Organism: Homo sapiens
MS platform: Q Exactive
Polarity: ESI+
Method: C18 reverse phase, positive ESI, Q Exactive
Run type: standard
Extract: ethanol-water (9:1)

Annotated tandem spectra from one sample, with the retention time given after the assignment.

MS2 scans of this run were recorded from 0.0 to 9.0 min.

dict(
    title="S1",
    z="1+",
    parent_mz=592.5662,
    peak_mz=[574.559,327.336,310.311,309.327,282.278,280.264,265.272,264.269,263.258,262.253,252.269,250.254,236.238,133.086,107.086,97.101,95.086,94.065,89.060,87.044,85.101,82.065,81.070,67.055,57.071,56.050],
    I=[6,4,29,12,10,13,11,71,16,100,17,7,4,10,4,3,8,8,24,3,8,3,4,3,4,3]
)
Cer 38:2;O2, C38H73NO3, [M+H]+; ceramide by its class-specific fragments. Only the total of carbons and double bonds is known. Retention time: 339 s.
Assigned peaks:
  574.559: C38H72NO2+ (H2O lost)
  310.311: C20H40NO+
  282.278: C18H36NO+
  280.264: C18H34NO+
  264.269: C18H34N+
  262.253: C18H32N+
  252.269: C17H34N+
  250.254: C17H32N+
  236.238: C16H30N+
  107.086: C8H11+
  95.086: C7H11+
  94.065: C6H8N+
  85.101: C6H13+

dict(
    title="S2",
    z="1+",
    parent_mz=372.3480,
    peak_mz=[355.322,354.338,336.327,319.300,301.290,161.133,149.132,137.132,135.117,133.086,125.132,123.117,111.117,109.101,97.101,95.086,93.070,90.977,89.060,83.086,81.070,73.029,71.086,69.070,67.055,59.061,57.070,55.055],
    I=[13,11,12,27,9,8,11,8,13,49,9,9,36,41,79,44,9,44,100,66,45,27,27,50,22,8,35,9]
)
The ion is C22H46NO3+. (p = 0.98). Retention time: 260 s.
Assigned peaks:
  355.322: C22H43O3+ (NH3 lost)
  354.338: C22H44NO2+ (H2O lost)
  336.327: C22H42NO+ (2 H2O lost)
  319.300: C22H39O+ (2 H2O + NH3 lost)
  301.290: C22H37+ (H9NO3 lost)
  161.133: C12H17+
  149.132: C11H17+
  137.132: C10H17+
  135.117: C10H15+
  125.132: C9H17+
  123.117: C9H15+
  111.117: C8H15+
  109.101: C8H13+
  97.101: C7H13+
  95.086: C7H11+
  93.070: C7H9+
  83.086: C6H11+
  81.070: C6H9+
  73.029: C3H5O2+
  71.086: C5H11+
  69.070: C5H9+
  67.055: C5H7+
  57.070: C4H9+
  55.055: C4H7+

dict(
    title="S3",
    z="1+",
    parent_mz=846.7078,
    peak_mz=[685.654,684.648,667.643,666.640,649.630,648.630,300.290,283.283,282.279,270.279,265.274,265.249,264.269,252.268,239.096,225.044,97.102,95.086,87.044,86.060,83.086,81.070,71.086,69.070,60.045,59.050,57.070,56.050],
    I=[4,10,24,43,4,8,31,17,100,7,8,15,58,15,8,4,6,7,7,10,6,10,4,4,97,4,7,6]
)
Likely formula C48H95NO10 ([M+H]+, ion C48H96NO10+). (p = 0.96). Retention time: 367 s.
Assigned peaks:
  684.648: C42H86NO5+
  667.643: C46H83O2+
  666.640: C42H84NO4+
  649.630: C46H81O+
  648.630: C42H82NO3+
  300.290: C18H38NO2+
  282.279: C18H36NO+
  270.279: C17H36NO+
  264.269: C18H34N+
  252.268: C17H34N+
  97.102: C7H13+
  95.086: C7H11+
  87.044: C4H7O2+
  86.060: C4H8NO+
  83.086: C6H11+
  81.070: C6H9+
  71.086: C5H11+
  69.070: C5H9+
  60.045: C2H6NO+
  57.070: C4H9+
  56.050: C3H6N+

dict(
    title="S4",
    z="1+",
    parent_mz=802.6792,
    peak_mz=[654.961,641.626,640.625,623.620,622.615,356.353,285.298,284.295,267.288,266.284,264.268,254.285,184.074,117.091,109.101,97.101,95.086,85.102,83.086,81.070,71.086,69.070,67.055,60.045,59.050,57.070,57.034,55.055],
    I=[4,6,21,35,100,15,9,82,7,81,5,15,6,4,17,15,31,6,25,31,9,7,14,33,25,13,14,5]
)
Lipid HexCer 40:0;O3 (C46H91NO9, [M+H]+); chains and positions are not fixed. (p = 0.93). Retention time: 361 s.
Assigned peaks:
  640.625: C40H82NO4+
  622.615: C40H80NO3+
  356.353: C22H46NO2+
  284.295: C18H38NO+
  266.284: C18H36N+
  264.268: C18H34N+
  254.285: C17H36N+
  117.091: C6H13O2+
  109.101: C8H13+
  97.101: C7H13+
  95.086: C7H11+
  85.102: C6H13+
  83.086: C6H11+
  81.070: C6H9+
  71.086: C5H11+
  69.070: C5H9+
  67.055: C5H7+
  60.045: C2H6NO+
  59.050: C3H7O+
  57.070: C4H9+
  57.034: C3H5O+
  55.055: C4H7+

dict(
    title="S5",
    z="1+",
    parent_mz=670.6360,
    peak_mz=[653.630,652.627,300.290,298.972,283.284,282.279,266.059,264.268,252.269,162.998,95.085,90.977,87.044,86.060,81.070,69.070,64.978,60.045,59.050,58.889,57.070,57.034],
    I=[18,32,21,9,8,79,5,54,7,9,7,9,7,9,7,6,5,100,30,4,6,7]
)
The ion is C41H84NO5+. Class: Sphingolipids. (p = 0.94). Retention time: 442 s.
Assigned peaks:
  652.627: C41H82NO4+ (H2O lost)
  300.290: C18H38NO2+
  282.279: C18H36NO+
  264.268: C18H34N+
  252.269: C17H34N+
  95.085: C7H11+
  87.044: C4H7O2+
  86.060: C4H8NO+
  81.070: C6H9+
  69.070: C5H9+
  60.045: C2H6NO+
  59.050: C3H7O+
  57.070: C4H9+
  57.034: C3H5O+

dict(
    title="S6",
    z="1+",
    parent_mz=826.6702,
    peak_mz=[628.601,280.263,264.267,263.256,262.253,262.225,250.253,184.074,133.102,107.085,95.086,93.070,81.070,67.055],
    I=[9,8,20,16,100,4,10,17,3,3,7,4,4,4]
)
Likely formula C48H91NO9 ([M+H]+, ion C48H92NO9+). Class: Sphingolipids. (p = 0.95). Retention time: 336 s.
Assigned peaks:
  628.601: C42H78NO2+
  280.263: C18H34NO+
  264.267: C18H34N+
  262.253: C18H32N+
  250.253: C17H32N+
  184.074: C9H12O4+•
  95.086: C7H11+

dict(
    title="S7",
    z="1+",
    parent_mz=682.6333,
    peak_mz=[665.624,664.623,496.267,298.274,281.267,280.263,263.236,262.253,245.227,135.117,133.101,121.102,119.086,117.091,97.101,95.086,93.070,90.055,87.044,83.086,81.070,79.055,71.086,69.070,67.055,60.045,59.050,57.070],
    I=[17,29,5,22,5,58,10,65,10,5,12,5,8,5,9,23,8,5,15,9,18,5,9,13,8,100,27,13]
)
The ion is C42H84NO5+. (p = 1.00). Retention time: 428 s.
Assigned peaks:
  664.623: C42H82NO4+ (H2O lost)
  298.274: C18H36NO2+
  280.263: C18H34NO+
  263.236: C18H31O+
  262.253: C18H32N+
  245.227: C18H29+
  135.117: C10H15+
  133.101: C10H13+
  121.102: C9H13+
  119.086: C9H11+
  117.091: C6H13O2+
  97.101: C7H13+
  95.086: C7H11+
  93.070: C7H9+
  90.055: C3H8NO2+
  87.044: C4H7O2+
  83.086: C6H11+
  81.070: C6H9+
  79.055: C6H7+
  71.086: C5H11+
  69.070: C5H9+
  67.055: C5H7+
  60.045: C2H6NO+
  59.050: C3H7O+
  57.070: C4H9+

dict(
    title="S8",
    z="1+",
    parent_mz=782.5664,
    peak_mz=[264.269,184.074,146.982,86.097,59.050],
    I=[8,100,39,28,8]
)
The ion is C42H82NNaO8P+. Class: Glycerophospholipids. (p = 0.95). Retention time: 317 s.
Assigned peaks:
  264.269: C18H34N+
  146.982: C2H5NaO4P+
  86.097: C5H12N+
  59.050: C3H7O+

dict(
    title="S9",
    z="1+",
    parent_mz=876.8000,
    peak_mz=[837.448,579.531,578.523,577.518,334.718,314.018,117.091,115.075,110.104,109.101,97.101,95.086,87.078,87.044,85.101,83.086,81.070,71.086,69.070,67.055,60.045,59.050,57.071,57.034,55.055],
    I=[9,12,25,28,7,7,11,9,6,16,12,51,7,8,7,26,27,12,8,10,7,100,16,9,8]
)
Tentative composition C55H106NO6+. Retention time: 372 s.
Assigned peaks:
  577.518: C37H69O4+
  117.091: C6H13O2+
  115.075: C6H11O2+
  109.101: C8H13+
  97.101: C7H13+
  95.086: C7H11+
  87.044: C4H7O2+
  85.101: C6H13+
  83.086: C6H11+
  81.070: C6H9+
  71.086: C5H11+
  69.070: C5H9+
  67.055: C5H7+
  59.050: C3H7O+
  57.071: C4H9+
  57.034: C3H5O+
  55.055: C4H7+

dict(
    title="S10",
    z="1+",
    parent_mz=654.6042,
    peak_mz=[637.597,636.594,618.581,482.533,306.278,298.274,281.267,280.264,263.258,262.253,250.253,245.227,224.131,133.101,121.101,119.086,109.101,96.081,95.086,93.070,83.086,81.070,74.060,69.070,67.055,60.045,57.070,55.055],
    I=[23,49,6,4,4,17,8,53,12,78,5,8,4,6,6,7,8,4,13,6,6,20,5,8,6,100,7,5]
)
Likely formula C40H79NO5 ([M+H]+, ion C40H80NO5+). Class: Sphingolipids. (p = 0.97). Retention time: 306 s.
Assigned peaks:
  636.594: C40H78NO4+ (H2O lost)
  618.581: C40H76NO3+ (2 H2O lost)
  482.533: C32H68NO+
  306.278: C20H36NO+
  298.274: C18H36NO2+
  280.264: C18H34NO+
  262.253: C18H32N+
  250.253: C17H32N+
  245.227: C18H29+
  133.101: C10H13+
  121.101: C9H13+
  119.086: C9H11+
  109.101: C8H13+
  96.081: C6H10N+
  95.086: C7H11+
  93.070: C7H9+
  83.086: C6H11+
  81.070: C6H9+
  74.060: C3H8NO+
  69.070: C5H9+
  67.055: C5H7+
  60.045: C2H6NO+
  57.070: C4H9+
  55.055: C4H7+

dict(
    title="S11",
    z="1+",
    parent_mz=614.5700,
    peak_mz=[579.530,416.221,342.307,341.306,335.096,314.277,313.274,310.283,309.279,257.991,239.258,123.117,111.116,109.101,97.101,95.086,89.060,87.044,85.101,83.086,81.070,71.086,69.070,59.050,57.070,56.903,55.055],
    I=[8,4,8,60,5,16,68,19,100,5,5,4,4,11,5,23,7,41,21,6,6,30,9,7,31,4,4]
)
Fragments are those of a diacylglycerol. Mass fits DG 16:0_18:0, C37H72O5, as [M+NH4]+. The spectrum gives chain length, not branching or attachment site. Retention time: 367 s.
Assigned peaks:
  341.306: C21H41O3+
  313.274: C19H37O3+
  309.279: C20H37O2+
  123.117: C9H15+
  109.101: C8H13+
  97.101: C7H13+
  95.086: C7H11+
  87.044: C4H7O2+
  85.101: C6H13+
  83.086: C6H11+
  81.070: C6H9+
  71.086: C5H11+
  69.070: C5H9+
  59.050: C3H7O+
  57.070: C4H9+

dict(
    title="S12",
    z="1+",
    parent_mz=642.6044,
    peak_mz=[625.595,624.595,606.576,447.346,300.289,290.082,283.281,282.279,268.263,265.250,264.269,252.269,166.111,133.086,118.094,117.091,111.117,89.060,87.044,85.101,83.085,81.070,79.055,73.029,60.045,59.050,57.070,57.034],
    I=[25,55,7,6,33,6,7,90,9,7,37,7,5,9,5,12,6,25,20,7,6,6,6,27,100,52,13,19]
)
Lipid Cer 39:0;O4 (C39H79NO5, [M+H]+); chains and positions are not fixed. (p = 0.93). Retention time: 335 s.
Assigned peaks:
  624.595: C39H78NO4+ (H2O lost)
  300.289: C18H38NO2+
  282.279: C18H36NO+
  268.263: C17H34NO+
  264.269: C18H34N+
  252.269: C17H34N+
  117.091: C6H13O2+
  111.117: C8H15+
  87.044: C4H7O2+
  85.101: C6H13+
  83.085: C6H11+
  81.070: C6H9+
  79.055: C6H7+
  73.029: C3H5O2+
  60.045: C2H6NO+
  59.050: C3H7O+
  57.070: C4H9+
  57.034: C3H5O+
